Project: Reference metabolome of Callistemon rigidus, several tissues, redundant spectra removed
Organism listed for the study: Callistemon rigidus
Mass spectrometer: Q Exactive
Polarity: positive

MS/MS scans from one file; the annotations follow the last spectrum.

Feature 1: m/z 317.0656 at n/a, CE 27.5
81.0705 = 2, 92.0262 = 3 <C6H4O+•>, 93.0340 = 3 <C6H5O+>, 121.0287 = 3 <C7H5O2+ (loss of C9H8O5)>, 126.0314 = 1, 137.0235 = 3 <C7H5O3+ (loss of C9H8O4)>, 151.0390 = 2 <C8H7O3+ (loss of C8H6O4)>, 153.0182 = 16 <C7H5O4+ (loss of C9H8O3)>, 165.0184 = 1 <C8H5O4+ (loss of C8H8O3)>, 167.0340 = 4 <C8H7O4+ (loss of C8H6O3)>, 179.0337 = 2 <C9H7O4+ (loss of C7H6O3)>, 200.0467 = 1, 201.0546 = 2 <C12H9O3+ (loss of C4H4O4)>, 203.0340 = 1 <C11H7O4+ (loss of C5H6O3)>, 217.0497 = 3 <C12H9O4+ (loss of C4H4O3)>, 218.0570 = 1, 228.0416 = 4 <C13H8O4+•>, 229.0495 = 5 <C13H9O4+ (loss of C3H4O3)>, 243.0651 = 3 <C14H11O4+ (loss of C2H2O3)>, 245.0447 = 4 <C13H9O5+ (loss of C3H4O2)>, 246.0522 = 3 <C13H10O5+•>, 257.0446 = 3 <C14H9O5+ (loss of C2H4O2)>, 271.0602 = 2 <C15H11O5+ (loss of CH2O2)>, 273.0392 = 3 <C14H9O6+ (loss of C2H4O)>, 274.0471 = 7 <C14H10O6+•>, 285.0393 = 4 <C15H9O6+ (loss of CH4O)>, 302.0421 = 19 <C15H10O7+•>, 317.0653 = 100 <precursor>
Feature 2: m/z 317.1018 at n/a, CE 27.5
107.0495 = 100 <C7H7O+>, 151.0389 = 7 <C8H7O3+ (loss of C9H10O3)>, 153.0182 = 4, 193.0495 = 9 <C10H9O4+ (loss of C7H8O2)>, 211.0599 = 12 <C10H11O5+ (loss of C7H6O)>, 299.0911 = 4 <C17H15O5+ (loss of H2O)>, 302.0411 = 6
Feature 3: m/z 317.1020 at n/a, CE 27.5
91.0548 = 11 <C7H7+>, 93.0341 = 4 <C6H5O+>, 93.0703 = 4, 103.0547 = 48 <C8H7+>, 119.0493 = 8 <C8H7O+ (loss of C9H10O5)>, 121.0650 = 14 <C8H9O+ (loss of C9H8O5)>, 122.0363 = 3, 123.0444 = 7 <C7H7O2+ (loss of C10H10O4)>, 131.0493 = 24 <C9H7O+ (loss of C8H10O5)>, 137.0597 = 30 <C8H9O2+ (loss of C9H8O4)>, 147.0441 = 13 <C9H7O2+ (loss of C8H10O4)>, 148.0521 = 4, 149.0234 = 8 <C8H5O3+ (loss of C9H12O3)>, 149.0598 = 16 <C9H9O2+ (loss of C8H8O4)>, 153.0182 = 9 <C7H5O4+ (loss of C10H12O2)>, 163.0754 = 7 <C10H11O2+ (loss of C7H6O4)>, 164.0835 = 7, 165.0548 = 10 <C9H9O3+ (loss of C8H8O3)>, 165.0701 = 5 <C13H9+ (loss of C4H8O6)>, 167.0340 = 13 <C8H7O4+ (loss of C9H10O2)>, 175.0388 = 26 <C10H7O3+ (loss of C7H10O3)>, 193.0497 = 16 <C10H9O4+ (loss of C7H8O2)>, 211.0755 = 4, 221.0594 = 4, 299.0913 = 100 <C17H15O5+ (loss of H2O)>, 300.0950 = 6, 302.0413 = 9, 317.1021 = 22 <precursor>
Feature 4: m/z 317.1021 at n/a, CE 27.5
79.0549 = 4 <C6H7+>, 83.0134 = 3 <C4H3O2+>, 89.0392 = 7 <C7H5+>, 103.0547 = 10, 107.0496 = 6 <C7H7O+>, 117.0337 = 11 <C8H5O+>, 123.0442 = 7 <C7H7O2+ (loss of C10H10O4)>, 131.0494 = 6, 135.0441 = 18 <C8H7O2+ (loss of C9H10O4)>, 137.0597 = 6, 145.0285 = 14 <C9H5O2+ (loss of C8H12O4)>, 163.0390 = 74 <C9H7O3+ (loss of C8H10O3)>, 164.0836 = 3, 165.0546 = 3 <C9H9O3+ (loss of C8H8O3)>, 175.0388 = 3, 181.0495 = 100 <C9H9O4+ (loss of C8H8O2)>, 182.0528 = 3, 207.0651 = 3 <C11H11O4+ (loss of C6H6O2)>, 299.0915 = 17 <C17H15O5+ (loss of H2O)>, 317.1017 = 82 <precursor>
Feature 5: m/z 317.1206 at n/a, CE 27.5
69.0342 = 1 <C4H5O+>, 81.0342 = 2 <C5H5O+>, 81.0705 = 1 <C6H9+>, 85.0292 = 3 <C4H5O2+>, 91.0548 = 2 <C7H7+>, 94.0657 = 2, 95.0689 = 1, 97.0292 = 1 <C5H5O2+>, 111.0685 = 1, 121.0652 = 2 <C8H9O+ (loss of C4H13NaO7)>, 127.0391 = 1 <C6H7O3+ (loss of C6H15NaO5)>, 136.0759 = 1, 137.0599 = 2 <C8H9O2+ (loss of C4H13NaO6)>, 138.0914 = 2, 139.0950 = 2, 153.0188 = 3 <C7H5O4+ (loss of C5H17NaO4)>, 154.0218 = 2, 155.0230 = 3, 155.0339 = 1 <C7H7O4+ (loss of C5H15NaO4)>, 155.0681 = 7 <C6H12NaO3+ (loss of C6H10O5)>, 172.0968 = 5, 173.1002 = 4, 185.0424 = 5 <C6H10NaO5+ (loss of C6H12O3)>, 188.1281 = 1, 203.0527 = 3 <C6H12NaO6+ (loss of C6H10O2)>, 287.1013 = 2, 289.0358 = 1, 317.1213 = 100 <precursor>
Feature 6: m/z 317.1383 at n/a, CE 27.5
91.0548 = 24 <C7H7+>, 119.0494 = 15 <C8H7O+ (loss of C10H14O4)>, 121.0650 = 11, 122.0365 = 10, 123.0444 = 13 <C7H7O2+ (loss of C11H14O3)>, 129.0700 = 21 <C10H9+ (loss of C8H12O5)>, 137.0598 = 100 <C8H9O2+ (loss of C10H12O3)>, 147.0439 = 19 <C9H7O2+ (loss of C9H14O3)>, 149.0597 = 22 <C9H9O2+ (loss of C9H12O3)>, 151.0754 = 53 <C9H11O2+ (loss of C9H10O3)>, 157.0650 = 11 <C11H9O+ (loss of C7H12O4)>, 165.0698 = 15 <C13H9+ (loss of C5H12O5)>, 167.0856 = 7 <C13H11+ (loss of C5H10O5)>, 175.0754 = 33 <C11H11O2+ (loss of C7H10O3)>, 193.0650 = 9, 195.0806 = 9 <C14H11O+ (loss of C4H10O4)>, 210.0683 = 7, 211.0754 = 10 <C14H11O2+ (loss of C4H10O3)>, 221.0602 = 10 <C15H9O2+ (loss of C3H12O3)>, 221.0954 = 8 <C16H13O+ (loss of C2H8O4)>, 225.0907 = 8 <C15H13O2+ (loss of C3H8O3)>, 239.0698 = 10 <C15H11O3+ (loss of C3H10O2)>, 241.0858 = 8 <C15H13O3+ (loss of C3H8O2)>, 253.0859 = 11 <C16H13O3+ (loss of C2H8O2)>, 253.1224 = 8 <C17H17O2+ (loss of CH2O2 + H2O)>, 271.0966 = 26 <C16H15O4+ (loss of C2H6O)>, 273.1115 = 13 <C16H17O4+ (loss of C2H4O)>, 299.1268 = 13
Feature 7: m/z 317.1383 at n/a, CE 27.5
79.0549 = 13 <C6H7+>, 91.0547 = 16 <C7H7+>, 103.0546 = 65 <C8H7+>, 105.0702 = 27 <C8H9+>, 107.0495 = 14 <C7H7O+>, 115.0545 = 26 <C9H7+>, 121.0650 = 52 <C8H9O+ (loss of C10H12O4)>, 123.0443 = 25 <C7H7O2+ (loss of C11H14O3)>, 131.0492 = 42 <C9H7O+ (loss of C9H14O4)>, 133.0648 = 16 <C9H9O+ (loss of C9H12O4)>, 136.0519 = 14 <C8H8O2+•>, 137.0598 = 19 <C8H9O2+ (loss of C10H12O3)>, 143.0491 = 29 <C10H7O+ (loss of C8H14O4)>, 146.0726 = 18 <C10H10O+•>, 149.0597 = 84 <C9H9O2+ (loss of C9H12O3)>, 151.0753 = 57 <C9H11O2+ (loss of C9H10O3)>, 153.0546 = 10 <C8H9O3+ (loss of C10H12O2)>, 161.0597 = 100 <C10H9O2+ (loss of C8H12O3)>, 162.0675 = 11 <C10H10O2+•>, 163.0753 = 13 <C10H11O2+ (loss of C8H10O3)>, 165.0546 = 10 <C9H9O3+ (loss of C9H12O2)>, 177.0910 = 24 <C11H13O2+ (loss of C7H8O3)>, 178.0987 = 12 <C11H14O2+•>, 179.0703 = 18 <C10H11O3+ (loss of C8H10O2)>, 281.1169 = 15 <C18H17O3+ (loss of 2 H2O)>, 287.1274 = 32 <C17H19O4+ (loss of CH2O)>, 299.1271 = 54 <C18H19O4+ (loss of H2O)>, 317.1380 = 24 <precursor>
Feature 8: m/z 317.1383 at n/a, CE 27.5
91.0549 = 28 <C7H7+>, 119.0494 = 13 <C8H7O+ (loss of C10H14O4)>, 121.0653 = 13 <C8H9O+ (loss of C10H12O4)>, 122.0366 = 9, 123.0443 = 12 <C7H7O2+ (loss of C11H14O3)>, 129.0699 = 18 <C10H9+ (loss of C8H12O5)>, 137.0598 = 100 <C8H9O2+ (loss of C10H12O3)>, 147.0441 = 22 <C9H7O2+ (loss of C9H14O3)>, 147.0806 = 9 <C10H11O+ (loss of C8H10O4)>, 149.0598 = 24 <C9H9O2+ (loss of C9H12O3)>, 151.0754 = 57 <C9H11O2+ (loss of C9H10O3)>, 157.0651 = 10 <C11H9O+ (loss of C7H12O4)>, 165.0700 = 15 <C13H9+ (loss of C5H12O5)>, 167.0853 = 9 <C13H11+ (loss of C5H10O5)>, 175.0755 = 37 <C11H11O2+ (loss of C7H10O3)>, 195.0807 = 10 <C14H11O+ (loss of C4H10O4)>, 205.0496 = 25 <C11H9O4+ (loss of C7H12O)>, 211.0754 = 14 <C14H11O2+ (loss of C4H10O3)>, 221.0597 = 10 <C15H9O2+ (loss of C3H12O3)>, 225.0908 = 9 <C15H13O2+ (loss of C3H8O3)>, 231.0292 = 10 <C12H7O5+ (loss of C6H14)>, 239.0700 = 9 <C15H11O3+ (loss of C3H10O2)>, 253.0862 = 12 <C16H13O3+ (loss of C2H8O2)>, 253.1223 = 9 <C17H17O2+ (loss of CH2O2 + H2O)>, 271.0966 = 31 <C16H15O4+ (loss of C2H6O)>, 273.1124 = 14 <C16H17O4+ (loss of C2H4O)>, 299.1274 = 15 <C18H19O4+ (loss of H2O)>, 317.1383 = 9 <precursor>
Feature 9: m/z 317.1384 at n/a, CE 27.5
91.0548 = 27 <C7H7+>, 107.0496 = 11, 119.0495 = 14 <C8H7O+ (loss of C10H14O4)>, 121.0651 = 13, 122.0365 = 9, 123.0444 = 14 <C7H7O2+ (loss of C11H14O3)>, 129.0701 = 18 <C10H9+ (loss of C8H12O5)>, 135.0441 = 8, 137.0597 = 100 <C8H9O2+ (loss of C10H12O3)>, 147.0441 = 21 <C9H7O2+ (loss of C9H14O3)>, 149.0598 = 24 <C9H9O2+ (loss of C9H12O3)>, 151.0754 = 54 <C9H11O2+ (loss of C9H10O3)>, 157.0647 = 11 <C11H9O+ (loss of C7H12O4)>, 165.0700 = 15 <C13H9+ (loss of C5H12O5)>, 175.0755 = 34 <C11H11O2+ (loss of C7H10O3)>, 193.0650 = 8, 195.0804 = 8 <C14H11O+ (loss of C4H10O4)>, 211.0751 = 11 <C14H11O2+ (loss of C4H10O3)>, 221.0600 = 12 <C15H9O2+ (loss of C3H12O3)>, 221.0954 = 8 <C16H13O+ (loss of C2H8O4)>, 225.0910 = 9 <C15H13O2+ (loss of C3H8O3)>, 239.0704 = 10 <C15H11O3+ (loss of C3H10O2)>, 241.0860 = 9 <C15H13O3+ (loss of C3H8O2)>, 253.0856 = 12 <C16H13O3+ (loss of C2H8O2)>, 271.0963 = 28 <C16H15O4+ (loss of C2H6O)>, 273.1118 = 13 <C16H17O4+ (loss of C2H4O)>, 289.0344 = 10, 299.1278 = 14 <C18H19O4+ (loss of H2O)>
Feature 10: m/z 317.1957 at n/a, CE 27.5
55.0187 = 8 <C3H3O+>, 55.0551 = 66 <C4H7+>, 67.0550 = 9 <C5H7+>, 69.0343 = 5 <C4H5O+>, 69.0706 = 29 <C5H9+>, 79.0550 = 10 <C6H7+>, 81.0704 = 10 <C6H9+>, 83.0862 = 100 <C6H11+>, 91.0549 = 5 <C7H7+>, 93.0705 = 7 <C7H9+>, 95.0862 = 3, 97.1017 = 43 <C7H13+>, 103.0549 = 9 <C8H7+>, 105.0706 = 4, 107.0858 = 11 <C8H11+>, 111.0807 = 40 <C7H11O+>, 125.0963 = 40 <C8H13O+ (loss of C8H16O5)>, 129.0911 = 84 <C7H13O2+ (loss of C9H16O4)>, 131.0493 = 9 <C9H7O+ (loss of C7H22O5)>, 135.0797 = 3, 137.0596 = 5 <C8H9O2+ (loss of C8H20O4)>, 143.1071 = 3, 157.0858 = 6 <C8H13O3+ (loss of C8H16O3)>, 163.0757 = 4, 165.0546 = 3, 175.0964 = 23 <C8H15O4+ (loss of C8H14O2)>, 189.1121 = 46 <C9H17O4+ (loss of C7H12O2)>, 299.0914 = 8
Feature 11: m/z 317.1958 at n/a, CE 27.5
55.0187 = 6 <C3H3O+>, 55.0551 = 15 <C4H7+>, 67.0550 = 10 <C5H7+>, 69.0707 = 94 <C5H9+>, 73.0655 = 10 <C4H9O+>, 79.0550 = 25 <C6H7+>, 81.0341 = 6 <C5H5O+>, 81.0704 = 15 <C6H9+>, 83.0866 = 4 <C6H11+>, 93.0705 = 16 <C7H9+>, 95.0862 = 12 <C7H11+>, 97.0653 = 31 <C6H9O+>, 97.1015 = 8 <C7H13+>, 103.0546 = 9 <C8H7+>, 105.0703 = 8 <C8H9+>, 115.0757 = 12 <C6H11O2+>, 119.0858 = 5 <C9H11+ (loss of C7H18O6)>, 121.1016 = 13 <C9H13+ (loss of C7H16O6)>, 125.0597 = 48 <C7H9O2+ (loss of C9H20O4)>, 129.0911 = 5 <C7H13O2+ (loss of C9H16O4)>, 139.1116 = 19 <C9H15O+ (loss of C7H14O5)>, 143.0703 = 100 <C7H11O3+ (loss of C9H18O3)>, 157.1227 = 9 <C9H17O2+ (loss of C7H12O4)>, 161.0598 = 11 <C10H9O2+ (loss of C6H20O4)>, 161.0808 = 40 <C7H13O4+ (loss of C9H16O2)>, 173.0608 = 8 <C11H9O2+ (loss of C5H20O4)>, 281.1739 = 15, 302.0418 = 4
Feature 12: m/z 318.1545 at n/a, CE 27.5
57.0343 = 8 <C3H5O+>, 61.0291 = 11 <C2H5O2+>, 69.0343 = 17 <C4H5O+>, 70.0659 = 4, 81.0342 = 7 <C5H5O+>, 85.0290 = 100 <C4H5O2+>, 87.0447 = 3 <C4H7O2+>, 91.0394 = 3 <C3H7O3+>, 91.0548 = 3, 97.0290 = 19 <C5H5O2+>, 109.0286 = 8 <C6H5O2+>, 121.0650 = 77 <C8H9O+ (loss of C6H15NO6)>, 127.0392 = 20 <C6H7O3+ (loss of C8H17NO4)>, 145.0495 = 33 <C6H9O4+ (loss of C8H15NO3)>, 156.1023 = 3, 159.0808 = 4 <C11H11O+ (loss of C3H13NO6)>, 163.0603 = 7 <C6H11O5+ (loss of C8H13NO2)>, 175.0757 = 3 <C11H11O2+ (loss of C3H13NO5)>, 187.0754 = 18 <C12H11O2+ (loss of C2H13NO5)>, 205.0863 = 9 <C12H13O3+ (loss of C2H11NO4)>, 229.0863 = 4 <C14H13O3+ (loss of H11NO4)>, 247.0970 = 3 <C14H15O4+ (loss of H9NO3)>
Feature 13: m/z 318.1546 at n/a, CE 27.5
69.0343 = 4 <C4H5O+>, 85.0291 = 10 <C4H5O2+>, 97.0289 = 3, 110.0603 = 7 <C6H8NO+>, 110.0968 = 4 <C7H12N+>, 121.0651 = 4 <C8H9O+ (loss of C6H15NO6)>, 126.0915 = 9 <C7H12NO+ (loss of C7H12O6)>, 138.0914 = 25 <C8H12NO+ (loss of C6H12O6)>, 156.1020 = 100 <C8H14NO2+ (loss of C6H10O5)>, 157.1054 = 3
Feature 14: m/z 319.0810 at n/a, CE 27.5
95.0497 = 4 <C6H7O+>, 123.0442 = 100 <C7H7O2+ (loss of C9H8O5)>, 167.0339 = 17 <C8H7O4+ (loss of C8H8O3)>, 245.0809 = 22 <C14H13O4+ (loss of C2H2O3)>, 258.0527 = 5, 273.0756 = 29 <C15H13O5+ (loss of CH2O2)>, 301.0705 = 7 <C16H13O6+ (loss of H2O)>, 319.0806 = 6 <precursor>
Feature 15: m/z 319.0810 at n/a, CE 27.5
95.0497 = 5 <C6H7O+>, 123.0442 = 100 <C7H7O2+ (loss of C9H8O5)>, 167.0340 = 15 <C8H7O4+ (loss of C8H8O3)>, 245.0809 = 22 <C14H13O4+ (loss of C2H2O3)>, 258.0521 = 5, 273.0756 = 27 <C15H13O5+ (loss of CH2O2)>, 301.0706 = 7 <C16H13O6+ (loss of H2O)>, 319.0815 = 5 <precursor>
Feature 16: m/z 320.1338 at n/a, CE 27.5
69.0344 = 14 <C4H5O+>, 81.0342 = 15 <C5H5O+>, 82.9948 = 5, 85.0289 = 33 <C4H5O2+>, 97.0286 = 12 <C5H5O2+>, 98.9757 = 6, 109.0288 = 100 <C6H5O2+>, 123.0445 = 10 <C7H7O2+ (loss of C6H15NO6)>, 127.0396 = 6 <C6H7O3+ (loss of C7H15NO5)>, 129.0939 = 5, 139.0393 = 8 <C7H7O3+ (loss of C6H15NO5)>, 141.0545 = 81 <C7H9O3+ (loss of C6H13NO5)>, 243.1100 = 7, 272.1164 = 5, 285.0038 = 6, 303.0132 = 22
Feature 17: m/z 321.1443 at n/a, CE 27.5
69.0707 = 10 <C5H9+>, 94.0656 = 13 <C6H8N+>, 107.0496 = 5 <C7H7O+>, 107.0734 = 10 <C7H9N+•>, 109.0286 = 4, 111.0444 = 4 <C6H7O2+>, 112.0157 = 7, 112.0760 = 4, 120.0446 = 5 <C7H6NO+>, 121.0652 = 6 <C8H9O+>, 122.0602 = 34 <C7H8NO+ (loss of C9H13NO4)>, 122.0729 = 5, 123.0442 = 4 <C7H7O2+ (loss of C9H14N2O3)>, 127.0390 = 36 <C6H7O3+ (loss of C10H14N2O2)>, 139.0388 = 5 <C7H7O3+ (loss of C9H14N2O2)>, 140.0705 = 43 <C7H10NO2+ (loss of C9H11NO3)>, 149.0963 = 3, 155.0338 = 46 <C7H7O4+ (loss of C9H14N2O)>, 162.0549 = 70 <C9H8NO2+ (loss of C7H13NO3)>, 163.0622 = 11 <C9H9NO2+•>, 163.0757 = 5 <C10H11O2+ (loss of C6H10N2O3)>, 164.0706 = 15 <C9H10NO2+ (loss of C7H11NO3)>, 258.1126 = 16 <C15H16NO3+ (loss of CH5NO2)>, 285.1234 = 9 <C16H17N2O3+ (loss of 2 H2O)>, 303.1337 = 100 <C16H19N2O4+ (loss of H2O)>, 304.1367 = 5, 321.1440 = 4 <precursor>
Feature 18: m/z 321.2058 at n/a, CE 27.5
55.0187 = 10 <C3H3O+>, 57.0343 = 16 <C3H5O+>, 67.0550 = 23 <C5H7+>, 69.0706 = 100 <C5H9+>, 79.0549 = 33 <C6H7+>, 81.0341 = 10 <C5H5O+>, 81.0705 = 24 <C6H9+>, 83.0497 = 9 <C5H7O+>, 91.0548 = 33 <C7H7+>, 93.0704 = 32 <C7H9+>, 95.0497 = 9 <C6H7O+>, 95.0861 = 8 <C7H11+>, 97.0653 = 13 <C6H9O+>, 105.0703 = 16 <C8H9+>, 107.0494 = 26 <C7H7O+>, 107.0858 = 13 <C8H11+>, 109.0651 = 17 <C7H9O+>, 119.0854 = 8 <C9H11+>, 121.1014 = 20 <C9H13+>, 131.0855 = 25 <C10H11+ (loss of C9H18O4)>, 133.0647 = 12 <C9H9O+ (loss of C10H20O3)>, 133.1014 = 13 <C10H13+ (loss of C9H16O4)>, 135.0807 = 11 <C9H11O+ (loss of C10H18O3)>, 149.0961 = 41 <C10H13O+ (loss of C9H16O3)>, 151.1114 = 12 <C10H15O+ (loss of C9H14O3)>, 171.1020 = 16 <C9H15O3+ (loss of C10H14O)>, 183.1015 = 35 <C10H15O3+ (loss of C9H14O)>, 321.2060 = 13 <precursor>
Feature 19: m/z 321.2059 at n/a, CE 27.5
55.0187 = 11 <C3H3O+>, 57.0343 = 13 <C3H5O+>, 67.0550 = 26 <C5H7+>, 69.0706 = 100 <C5H9+>, 79.0549 = 34 <C6H7+>, 81.0342 = 9 <C5H5O+>, 81.0705 = 22 <C6H9+>, 91.0547 = 31 <C7H7+>, 93.0703 = 31 <C7H9+>, 95.0496 = 10 <C6H7O+>, 97.0652 = 13 <C6H9O+>, 105.0702 = 14 <C8H9+>, 107.0494 = 25 <C7H7O+>, 107.0857 = 16 <C8H11+>, 109.0651 = 15 <C7H9O+>, 117.0701 = 10 <C9H9+>, 121.1014 = 16 <C9H13+>, 131.0855 = 25 <C10H11+ (loss of C9H18O4)>, 133.0648 = 10 <C9H9O+ (loss of C10H20O3)>, 133.1011 = 13 <C10H13+ (loss of C9H16O4)>, 135.0805 = 11 <C9H11O+ (loss of C10H18O3)>, 149.0960 = 41 <C10H13O+ (loss of C9H16O3)>, 151.1117 = 16 <C10H15O+ (loss of C9H14O3)>, 154.0498 = 13, 171.1015 = 15 <C9H15O3+ (loss of C10H14O)>, 177.0910 = 9 <C11H13O2+ (loss of C8H16O2)>, 183.1015 = 35 <C10H15O3+ (loss of C9H14O)>, 321.2058 = 12 <precursor>
Feature 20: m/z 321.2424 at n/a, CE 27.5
55.0551 = 58 <C4H7+>, 67.0551 = 39 <C5H7+>, 69.0342 = 24 <C4H5O+>, 69.0707 = 72 <C5H9+>, 79.0549 = 34 <C6H7+>, 81.0706 = 100 <C6H9+>, 83.0498 = 21 <C5H7O+>, 91.0548 = 29 <C7H7+>, 93.0705 = 84 <C7H9+>, 95.0497 = 94 <C6H7O+>, 95.0861 = 85 <C7H11+>, 97.1017 = 45 <C7H13+>, 105.0703 = 58 <C8H9+>, 107.0860 = 74 <C8H11+>, 109.0653 = 39 <C7H9O+>, 109.1016 = 55 <C8H13+>, 119.0859 = 43 <C9H11+>, 121.1014 = 81 <C9H13+>, 123.1170 = 30 <C9H15+ (loss of C11H18O3)>, 133.1015 = 25 <C10H13+ (loss of C10H20O3)>, 135.1168 = 34 <C10H15+ (loss of C10H18O3)>, 139.1117 = 25 <C9H15O+ (loss of C11H18O2)>, 145.1012 = 23 <C11H13+ (loss of C9H20O3)>, 147.1169 = 44 <C11H15+ (loss of C9H18O3)>, 159.1169 = 21 <C12H15+ (loss of C8H18O3)>, 165.1275 = 28 <C11H17O+ (loss of C9H16O2)>, 303.2319 = 71 <C20H31O2+ (loss of H2O)>, 321.2425 = 94 <precursor>

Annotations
1 (317.0656): Ion formula C16H13O7+; adduct and structure open. Class: Flavonoids. (p = 1.00)
2 (317.1018): Ion C17H17O6+, likely [M+H]+ of C17H16O6; structure open. (p = 0.91)
3 (317.1020): Ion C17H17O6+, likely [M+H]+ of C17H16O6; structure open. (p = 0.99)
4 (317.1021): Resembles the [M+H]+ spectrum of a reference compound (O=C1c2cc(O)cc(O)c2OCC1c1ccc(O)c(O)c1, m/z 289.0707); the precursor differs by +C2H4. Formula C17H16O6, [M+H]+. Treat the relationship as a lead only.
5 (317.1206): Ion formula C12H22NaO8+; adduct and structure open.
6 (317.1383): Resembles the [M+H-H2O]+ spectrum of a known compound (CC(=O)OC1CCC(C)C2(C)C(OC(C)=O)c3c(C)coc3C(=O)C12, m/z 331.1540); the precursor differs by -CH2. That gives C18H21O5+. The link is tentative.
7 (317.1383): Ion formula C18H21O5+; adduct and structure open. (p = 0.99)
8 (317.1383): Ion C18H21O5+, likely [M+H]+ of C18H20O5; structure open. (p = 0.93)
9 (317.1384): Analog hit: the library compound | CC(=O)OC1CCC(C)C2(C)C(OC(C)=O)c3c(C)coc3C(=O)C12 | [M+H-H2O]+ | delta -14.0157 | -CH2. Ion formula C18H21O5+. The formula is firmer than the structure.
10 (317.1957): Ion C16H29O6+, likely [M+H]+ of C16H28O6; structure open.
Candidates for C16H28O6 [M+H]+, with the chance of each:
- O=C(O)CCCCCCCOC(=O)CCCCCCC(=O)O (in silico) (0.14)
- CCC(CCCC(=O)O)COC(=O)CCCCCCC(=O)O (in silico) (0.04)
- something else (0.82)
11 (317.1958): Ion C16H29O6+, likely [M+H]+ of C16H28O6; structure open. (p = 0.99).
Candidates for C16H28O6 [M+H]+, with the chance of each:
- O=C(O)CCCCCCCCOC(=O)CCCCCC(=O)O (in silico) (0.16)
- CCCCCCCC(OC(=O)CCCCCC(=O)O)C(=O)O (in silico) (0.03)
- something else (0.81)
12 (318.1545): C14H20O7, seen as [M+NH4]+. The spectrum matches Salidroside, OCC1OC(OCCc2ccc(O)cc2)C(O)C(O)C1O (MSI level 2). Alternative with the same formula: 2-[4-(2-hydroxyethyl)phenoxy]-6-(hydroxymethyl)oxane-3,4,5-triol (OCCc1ccc(OC2OC(CO)C(O)C(O)C2O)cc1).
13 (318.1546): Ion C14H24NO7+, likely [M+H]+ of C14H23NO7; structure open.
14 (319.0810): Ion C16H15O7+, likely [M+H]+ of C16H14O7; structure open.
Candidates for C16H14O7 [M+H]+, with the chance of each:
- COc1cc(O)c2c(c1)OC(c1ccc(O)c(O)c1)C(O)C2=O (0.19)
- something else (0.81)
15 (319.0810): Ion C16H15O7+, likely [M+H]+ of C16H14O7; structure open. (p = 0.97).
Candidates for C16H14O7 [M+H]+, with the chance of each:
- COc1cc(O)c2c(c1)OC(c1ccc(O)c(O)c1)C(O)C2=O (0.19)
- something else (0.81)
16 (320.1338): Ion C13H22NO8+, likely [M+NH4]+ of C13H18O8; structure open.
Candidates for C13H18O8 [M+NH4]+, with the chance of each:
- COc1ccc(O)c(OC2OC(CO)C(O)C(O)C2O)c1 (0.06)
- Methoxybenzenediol + O-Hex, COc1cc(O)ccc1OC1OC(CO)C(O)C(O)C1O (0.04)
- something else (0.90)
17 (321.1443): Ion C16H21N2O5+, likely [M+H]+ of C16H20N2O5; structure open.
18 (321.2058): Ion formula C19H29O4+; adduct and structure open.
19 (321.2059): Ion formula C19H29O4+; adduct and structure open.
20 (321.2424): Ion formula C20H33O3+; adduct and structure open. (p = 1.00)
